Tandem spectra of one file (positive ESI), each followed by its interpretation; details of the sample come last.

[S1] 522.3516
> 15 %: [184.0725 [C5H15NO4P+]; 522.3517 [C26H53NO7P+ precursor]]
≤ 15 %: [98.9892; 104.1078; 123.1166 [C9H15+]; 166.0588; 185.0775; 241.0779; 258.1070; 339.2947; 341.2985; 353.1971; 475.2083; 504.3459 [C26H51NO6P+ (H2O lost)]]
ID: [M+H]+ of LPC 18:1, C26H52NO7P (rule-based lipid annotation). RT 573 s.

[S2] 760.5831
> 15 %: [184.0727 [C5H15NO4P+]]
≤ 15 %: [185.0783; 185.9567; 186.0761; 216.1474; 325.2556; 332.1509; 388.1820; 404.7775; 447.0618; 557.3329; 657.0161; 725.4409; 759.0159]
ID: phosphatidylcholine; PC 34:1; C42H82NO8P; [M+H]+. Only the total of carbons and double bonds is known. RT 669 s.

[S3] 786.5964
> 15 %: [184.0722 [C5H15NO4P+]]
≤ 15 %: [125.0004 [C2H6O4P+]; 220.8869; 335.9047; 358.0752; 372.2948; 455.1820; 477.1381; 529.3889; 564.6299; 601.3234; 626.3760; 665.4393; 786.5963 [C44H85NO8P+ precursor]]
ID: Lipid: PC 36:2 (C44H84NO8P, [M+H]+). Only the total of carbons and double bonds is known. RT 684 s.

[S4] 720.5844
> 15 %: [184.0728 [C5H15NO4P+]; 185.0750]
≤ 15 %: [124.9975; 215.1624 [C12H23O3+]; 266.2757; 283.2749; 396.2025; 477.2728; 492.2761; 555.0659; 590.4701; 634.3859; 718.9854; 720.5788]
ID: [M+H]+ of PC O-32:0, C40H82NO7P (rule-based lipid annotation). Sum composition; the individual chains are not resolved. RT 775 s.

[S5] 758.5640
> 15 %: [184.0724 [C5H15NO4P+]; 755.4981; 755.8324]
≤ 15 %: [124.9987 [C2H6O4P+]; 185.0758; 314.6861; 366.3067; 619.5963; 756.1714; 756.5068; 756.5646; 756.8405; 756.9949; 758.5554]
ID: Level 3: PC 34:2 | C42H80NO8P | [M+H]+. Only the total of carbons and double bonds is known. RT 806 s.

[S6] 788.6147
> 15 %: [184.0724 [C5H15NO4P+]]
≤ 15 %: [124.9997 [C2H6O4P+]; 175.1345; 185.0785; 526.3391; 751.4699; 785.1738; 785.5248; 785.8491; 786.0159; 786.1727; 786.5102; 786.5466; 788.6128 [C44H87NO8P+ precursor]]
ID: Lipid: PC 36:1 (C44H86NO8P, [M+H]+). Sum composition; the individual chains are not resolved. RT 809 s.

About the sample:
Organism listed for the study: Mus musculus
Mass spectrometer: maXis
Preparation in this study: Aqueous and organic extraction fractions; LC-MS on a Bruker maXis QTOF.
Sample: material: chow diet; extract: aqueous
Study: Mouse dataset
MassIVE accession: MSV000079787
